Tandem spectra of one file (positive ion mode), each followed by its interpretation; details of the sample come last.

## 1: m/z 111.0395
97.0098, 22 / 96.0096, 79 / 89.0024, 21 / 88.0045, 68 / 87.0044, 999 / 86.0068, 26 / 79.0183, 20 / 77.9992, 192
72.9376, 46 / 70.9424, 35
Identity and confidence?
No confident match or formula. RT 508 s.

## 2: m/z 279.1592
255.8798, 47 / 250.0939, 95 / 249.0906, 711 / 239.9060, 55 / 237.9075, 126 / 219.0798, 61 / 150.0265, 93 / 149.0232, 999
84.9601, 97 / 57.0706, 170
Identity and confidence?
Ion C16H23O4+, likely [M+H]+ of C16H22O4; structure open. Likely class: Benzene and substituted derivatives. (p = 0.95). RT 534 s.
Peak formulas, by exact mass: 149.0232: C8H5O3+; 57.0706: C4H9+

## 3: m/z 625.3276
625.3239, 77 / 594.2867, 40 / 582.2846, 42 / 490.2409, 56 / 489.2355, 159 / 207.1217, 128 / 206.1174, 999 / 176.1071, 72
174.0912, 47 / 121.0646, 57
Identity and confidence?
Ion C38H45N2O6+, likely [M+H]+ of C38H44N2O6; structure open. Likely class: Isoquinolines and derivatives. (p = 0.97). RT 541 s.
Peak formulas, by exact mass: 625.3239: C38H45N2O6+ precursor; 594.2867: C37H40NO6+ loss of CH5N; 582.2846: C36H40NO6+ loss of C2H5N; 206.1174: C12H16NO2+; 176.1071: C11H14NO+; 174.0912: C11H12NO+; 121.0646: C8H9O+
Ranked candidates for C38H44N2O6 [M+H]+: Neferine, COc1ccc(CC2c3cc(Oc4cc(CC5c6cc(OC)c(OC)cc6CCN5C)ccc4O)c(OC)cc3CCN2C)cc1: 30%; COc1ccc(CC2c3cc(Oc4ccc(CC5c6cc(OC)c(OC)cc6CCN5C)cc4O)c(OC)cc3CCN2C)cc1: 3%; not listed: 67%

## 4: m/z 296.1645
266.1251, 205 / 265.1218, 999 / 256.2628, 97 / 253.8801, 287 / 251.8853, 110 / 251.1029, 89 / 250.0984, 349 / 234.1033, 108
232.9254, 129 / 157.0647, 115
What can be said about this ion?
Composition C19H22NO2+; not identified further. (p = 1.00). RT 550 s.
Peak formulas, by exact mass: 265.1218: C18H17O2+ loss of CH5N; 250.0984: C17H14O2+•; 234.1033: C17H14O+•; 157.0647: C11H9O+

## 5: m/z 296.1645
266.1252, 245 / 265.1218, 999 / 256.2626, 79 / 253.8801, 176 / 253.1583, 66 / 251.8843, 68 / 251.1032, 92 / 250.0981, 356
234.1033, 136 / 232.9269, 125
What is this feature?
Composition C19H22NO2+; not identified further. (p = 1.00). RT 571 s.
Peak formulas, by exact mass: 265.1218: C18H17O2+ loss of CH5N; 253.1583: C18H21O+ loss of HNCO; 234.1033: C17H14O+•

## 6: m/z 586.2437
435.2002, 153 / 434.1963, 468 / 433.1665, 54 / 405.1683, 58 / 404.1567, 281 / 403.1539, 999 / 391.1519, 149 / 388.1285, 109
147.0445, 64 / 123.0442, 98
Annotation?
Ion C34H36NO8+, likely [M+H]+ of C34H35NO8; structure open. (p = 0.92). RT 574 s.
Peak formulas, by exact mass: 434.1963: C26H28NO5+; 403.1539: C25H23O5+; 147.0445: C9H7O2+; 123.0442: C7H7O2+

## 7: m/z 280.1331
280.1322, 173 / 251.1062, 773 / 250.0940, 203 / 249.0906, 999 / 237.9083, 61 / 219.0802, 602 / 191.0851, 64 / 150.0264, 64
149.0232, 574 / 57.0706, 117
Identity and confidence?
Composition C18H18NO2+; not identified further. (p = 1.00). RT 578 s.
Peak formulas, by exact mass: 280.1322: C18H18NO2+ precursor; 251.1062: C17H15O2+ loss of CH3N; 249.0906: C17H13O2+ loss of CH5N; 219.0802: C16H11O+ loss of C2H7NO; 191.0851: C15H11+ loss of C3H7NO2; 57.0706: C4H9+

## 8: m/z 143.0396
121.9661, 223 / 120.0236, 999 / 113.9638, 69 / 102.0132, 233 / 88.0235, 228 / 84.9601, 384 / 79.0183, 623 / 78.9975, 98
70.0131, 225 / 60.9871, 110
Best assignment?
Unassigned. RT 637 s.

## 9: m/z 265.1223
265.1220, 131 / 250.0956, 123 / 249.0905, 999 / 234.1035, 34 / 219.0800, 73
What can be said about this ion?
Composition C18H17O2+; not identified further. Possibly formed in the source. (p = 0.99). RT 676 s.
Peak formulas, by exact mass: 265.1220: C18H17O2+ precursor; 249.0905: C17H13O2+ loss of CH4; 219.0800: C16H11O+ loss of C2H6O

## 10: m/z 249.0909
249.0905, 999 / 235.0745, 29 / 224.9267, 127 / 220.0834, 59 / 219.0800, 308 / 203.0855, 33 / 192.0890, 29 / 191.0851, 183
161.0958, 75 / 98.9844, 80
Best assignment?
Composition C17H13O2+; not identified further. (p = 1.00). RT 682 s.
Peak formulas, by exact mass: 249.0905: C17H13O2+ precursor; 219.0800: C16H11O+ loss of CH2O; 203.0855: C16H11+ loss of CH2O2; 191.0851: C15H11+ loss of C2H2O2

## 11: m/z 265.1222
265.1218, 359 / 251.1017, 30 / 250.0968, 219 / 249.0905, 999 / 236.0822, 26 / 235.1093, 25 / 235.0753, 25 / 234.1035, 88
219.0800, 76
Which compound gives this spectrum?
Composition C18H17O2+; not identified further. Possibly formed in the source. (p = 0.99). RT 709 s.
Peak formulas, by exact mass: 265.1218: C18H17O2+ precursor; 249.0905: C17H13O2+ loss of CH4; 219.0800: C16H11O+ loss of C2H6O

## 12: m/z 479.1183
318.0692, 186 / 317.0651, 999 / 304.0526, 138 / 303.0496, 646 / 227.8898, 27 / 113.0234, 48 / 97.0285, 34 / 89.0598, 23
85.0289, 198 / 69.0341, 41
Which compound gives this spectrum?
Composition C22H23O12+; not identified further. Likely class: Flavonoids. (p = 1.00). RT 724 s.
Peak formulas, by exact mass: 317.0651: C16H13O7+; 303.0496: C15H11O7+; 113.0234: C5H5O3+; 85.0289: C4H5O2+; 69.0341: C4H5O+

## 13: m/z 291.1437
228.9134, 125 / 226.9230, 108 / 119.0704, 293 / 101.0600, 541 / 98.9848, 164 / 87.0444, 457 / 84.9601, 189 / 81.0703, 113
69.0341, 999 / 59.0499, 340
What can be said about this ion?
Ion C13H23O7+, likely [M+H]+ of C13H22O7; structure open. Likely class: Carboxylic acids and derivatives. (p = 0.90). RT 736 s.
Peak formulas, by exact mass: 119.0704: C5H11O3+; 101.0600: C5H9O2+; 87.0444: C4H7O2+; 81.0703: C6H9+; 69.0341: C4H5O+; 59.0499: C3H7O+
Ranked candidates for C13H22O7 [M+H]+: COC(=O)CC(C)OC(=O)CC(C)OC(=O)CC(C)O: 30%; 3-[3-(4-hydroxybutanoyloxy)pentanoyloxy]butanoic acid, CCC(CC(=O)OC(C)CC(=O)O)OC(=O)CCCO: 4%; not listed: 66%

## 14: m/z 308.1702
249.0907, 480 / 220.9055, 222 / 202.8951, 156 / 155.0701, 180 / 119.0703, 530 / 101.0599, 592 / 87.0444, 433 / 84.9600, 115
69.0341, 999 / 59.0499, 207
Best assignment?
Ion C13H26NO7+, likely [M+NH4]+ of C13H22O7; structure open. Likely class: Carboxylic acids and derivatives. (p = 0.91). RT 748 s.
Peak formulas, by exact mass: 155.0701: C8H11O3+; 119.0703: C5H11O3+; 101.0599: C5H9O2+; 87.0444: C4H7O2+; 69.0341: C4H5O+; 59.0499: C3H7O+
Ranked candidates for C13H22O7 [M+NH4]+: COC(=O)CC(C)OC(=O)CC(C)OC(=O)CC(C)O: 34%; not listed: 66%

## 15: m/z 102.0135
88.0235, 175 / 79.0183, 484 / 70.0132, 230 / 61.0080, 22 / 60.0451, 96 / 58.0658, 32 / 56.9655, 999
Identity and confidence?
No annotation. RT 752 s.

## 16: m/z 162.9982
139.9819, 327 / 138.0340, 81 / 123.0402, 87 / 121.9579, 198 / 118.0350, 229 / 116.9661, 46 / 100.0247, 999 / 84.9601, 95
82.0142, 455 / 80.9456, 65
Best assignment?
Not annotated. RT 808 s.

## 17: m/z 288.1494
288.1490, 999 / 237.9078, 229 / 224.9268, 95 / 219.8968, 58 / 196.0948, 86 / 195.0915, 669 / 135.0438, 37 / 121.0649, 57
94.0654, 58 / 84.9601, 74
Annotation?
Ion C19H18N3+, likely [M+H]+ of C19H17N3; structure open. (p = 0.90). RT 827 s.
Peak formulas, by exact mass: 288.1490: C19H18N3+ precursor; 195.0915: C13H11N2+ loss of C6H7N; 94.0654: C6H8N+
Ranked candidates for C19H17N3 [M+H]+: C.I. Basic Red 9, N=C1C=CC(=C(c2ccc(N)cc2)c2ccc(N)cc2)C=C1: 36%; N=C1C=CC(=C(c2cccc(N)c2)c2cccc(N)c2)C=C1: 9%; Triphenylguanidine, c1ccc(N=C(Nc2ccccc2)Nc2ccccc2)cc1: 5%; not listed: 50%

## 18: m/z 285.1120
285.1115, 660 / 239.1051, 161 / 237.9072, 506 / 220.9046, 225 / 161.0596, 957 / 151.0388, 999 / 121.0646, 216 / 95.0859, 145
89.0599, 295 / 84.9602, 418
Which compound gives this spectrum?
Ion C17H17O4+, likely [M+H]+ of C17H16O4; structure open. (p = 0.98). RT 841 s.
Peak formulas, by exact mass: 285.1115: C17H17O4+ precursor; 161.0596: C10H9O2+; 151.0388: C8H7O3+; 121.0646: C8H9O+; 95.0859: C7H11+

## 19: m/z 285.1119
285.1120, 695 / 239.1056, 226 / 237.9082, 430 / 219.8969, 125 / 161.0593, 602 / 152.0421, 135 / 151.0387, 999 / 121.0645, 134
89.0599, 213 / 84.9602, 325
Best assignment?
Ion C17H17O4+, likely [M+H]+ of C17H16O4; structure open. (p = 0.98). RT 871 s.
Peak formulas, by exact mass: 285.1120: C17H17O4+ precursor; 161.0593: C10H9O2+; 151.0387: C8H7O3+; 121.0645: C8H9O+

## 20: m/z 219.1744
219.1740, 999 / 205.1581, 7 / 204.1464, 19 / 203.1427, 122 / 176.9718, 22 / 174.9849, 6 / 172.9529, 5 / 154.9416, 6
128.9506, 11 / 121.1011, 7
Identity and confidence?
Composition C15H23O+; not identified further. (p = 1.00). RT 898 s.
Peak formulas, by exact mass: 219.1740: C15H23O+ precursor; 205.1581: C14H21O+ loss of CH2; 203.1427: C14H19O+ loss of CH4; 121.1011: C9H13+ loss of C6H10O
Ranked candidates for C15H24O2 [M+H-H2O]+: 3,5-Di-tert-butyl-4-hydroxybenzyl alcohol, CC(C)(C)c1cc(CO)cc(C(C)(C)C)c1O: 29%; 2,6-di-tert-butyl-4-methoxyphenol, COc1cc(C(C)(C)C)c(O)c(C(C)(C)C)c1: 5%; not listed: 66%

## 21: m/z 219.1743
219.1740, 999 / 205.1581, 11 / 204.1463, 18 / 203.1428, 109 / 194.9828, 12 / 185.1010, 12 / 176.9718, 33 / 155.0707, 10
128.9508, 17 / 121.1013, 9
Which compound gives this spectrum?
Composition C15H23O+; not identified further. (p = 1.00). RT 931 s.
Peak formulas, by exact mass: 219.1740: C15H23O+ precursor; 205.1581: C14H21O+ loss of CH2; 203.1428: C14H19O+ loss of CH4; 121.1013: C9H13+ loss of C6H10O
Ranked candidates for C15H24O2 [M+H-H2O]+: 3,5-Di-tert-butyl-4-hydroxybenzyl alcohol, CC(C)(C)c1cc(CO)cc(C(C)(C)C)c1O: 29%; 2,6-di-tert-butyl-4-methoxyphenol, COc1cc(C(C)(C)C)c(O)c(C(C)(C)C)c1: 5%; not listed: 66%

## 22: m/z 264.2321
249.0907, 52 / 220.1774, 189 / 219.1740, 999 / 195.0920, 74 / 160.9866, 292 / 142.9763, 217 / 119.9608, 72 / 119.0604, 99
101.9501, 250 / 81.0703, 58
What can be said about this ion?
Composition C17H30NO+; not identified further. Likely class: Benzene and substituted derivatives. (p = 0.92). RT 938 s.
Peak formulas, by exact mass: 219.1740: C15H23O+ loss of C2H7N; 81.0703: C6H9+

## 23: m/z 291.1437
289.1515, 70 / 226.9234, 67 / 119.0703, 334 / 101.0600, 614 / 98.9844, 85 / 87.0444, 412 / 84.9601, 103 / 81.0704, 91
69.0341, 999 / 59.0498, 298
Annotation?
Ion C13H23O7+, likely [M+H]+ of C13H22O7; structure open. Likely class: Carboxylic acids and derivatives. (p = 0.94). RT 939 s.
Peak formulas, by exact mass: 119.0703: C5H11O3+; 101.0600: C5H9O2+; 87.0444: C4H7O2+; 81.0704: C6H9+; 69.0341: C4H5O+; 59.0498: C3H7O+
Ranked candidates for C13H22O7 [M+H]+: COC(=O)CC(C)OC(=O)CC(C)OC(=O)CC(C)O: 31%; 3-[3-(4-hydroxybutanoyloxy)pentanoyloxy]butanoic acid, CCC(CC(=O)OC(C)CC(=O)O)OC(=O)CCCO: 4%; not listed: 65%

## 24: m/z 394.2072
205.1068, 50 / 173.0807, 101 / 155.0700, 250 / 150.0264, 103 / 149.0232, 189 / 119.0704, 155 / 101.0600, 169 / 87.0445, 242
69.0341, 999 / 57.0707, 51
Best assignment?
Ion C17H32NO9+, likely [M+NH4]+ of C17H28O9; structure open. Likely class: Carboxylic acids and derivatives. (p = 0.94). RT 948 s.
Peak formulas, by exact mass: 205.1068: C9H17O5+; 173.0807: C8H13O4+; 155.0700: C8H11O3+; 149.0232: C8H5O3+; 119.0704: C5H11O3+; 101.0600: C5H9O2+; 87.0445: C4H7O2+; 69.0341: C4H5O+; 57.0707: C4H9+
Ranked candidates for C17H28O9 [M+NH4]+: COC(=O)CC(C)OC(=O)CC(C)OC(=O)CC(C)OC(=O)CC(C)O (in silico): 18%; not listed: 82%

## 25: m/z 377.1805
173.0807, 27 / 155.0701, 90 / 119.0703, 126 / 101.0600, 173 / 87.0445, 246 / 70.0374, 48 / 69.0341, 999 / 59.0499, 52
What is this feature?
Ion C17H29O9+, likely [M+H]+ of C17H28O9; structure open. Likely class: Carboxylic acids and derivatives. (p = 0.97). RT 948 s.
Peak formulas, by exact mass: 155.0701: C8H11O3+; 119.0703: C5H11O3+; 101.0600: C5H9O2+; 87.0445: C4H7O2+; 69.0341: C4H5O+; 59.0499: C3H7O+
Ranked candidates for C17H28O9 [M+H]+: COC(=O)CC(C)OC(=O)CC(C)OC(=O)CC(C)OC(=O)CC(C)O (in silico): 15%; COC(C)CC(=O)OC(C)CC(=O)OC(C)CC(=O)OC(C)CC(=O)O (in silico): 3%; not listed: 82%

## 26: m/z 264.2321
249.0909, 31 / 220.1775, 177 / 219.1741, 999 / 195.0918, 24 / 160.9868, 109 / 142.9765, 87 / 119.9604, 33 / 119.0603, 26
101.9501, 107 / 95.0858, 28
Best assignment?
Composition C17H30NO+; not identified further. Likely class: Benzene and substituted derivatives. (p = 0.92). RT 1002 s.
Peak formulas, by exact mass: 219.1741: C15H23O+ loss of C2H7N

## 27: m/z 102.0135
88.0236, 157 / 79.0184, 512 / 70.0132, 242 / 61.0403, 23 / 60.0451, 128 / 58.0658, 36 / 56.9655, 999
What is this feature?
No confident match or formula. RT 1017 s.

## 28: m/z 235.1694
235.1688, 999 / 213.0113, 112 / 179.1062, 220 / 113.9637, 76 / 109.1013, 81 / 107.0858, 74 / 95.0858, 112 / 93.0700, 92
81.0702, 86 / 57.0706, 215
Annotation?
Composition C15H23O2+; not identified further. (p = 0.98). RT 1019 s.
Peak formulas, by exact mass: 235.1688: C15H23O2+ precursor; 179.1062: C11H15O2+ loss of C4H8; 109.1013: C8H13+; 107.0858: C8H11+; 95.0858: C7H11+; 93.0700: C7H9+; 81.0702: C6H9+; 57.0706: C4H9+

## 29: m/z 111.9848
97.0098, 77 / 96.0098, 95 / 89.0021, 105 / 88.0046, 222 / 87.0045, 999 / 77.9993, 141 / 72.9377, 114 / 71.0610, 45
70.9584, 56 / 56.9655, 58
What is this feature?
No confident match or formula. RT 1041 s.

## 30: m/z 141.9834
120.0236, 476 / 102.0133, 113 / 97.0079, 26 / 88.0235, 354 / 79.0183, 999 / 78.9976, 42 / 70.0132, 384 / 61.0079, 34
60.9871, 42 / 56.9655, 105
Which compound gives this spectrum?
Unassigned. RT 1062 s.

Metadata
Sample origin: Nelumbo nucifera
Mass spectrometer: Q Exactive
Study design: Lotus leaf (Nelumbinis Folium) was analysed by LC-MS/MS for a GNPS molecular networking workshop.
Material: leaf
Method: Q Exactive
Data set: Workshop molecular network
Tags: Lotus leaf (Nelumbinis Folium), GNPS
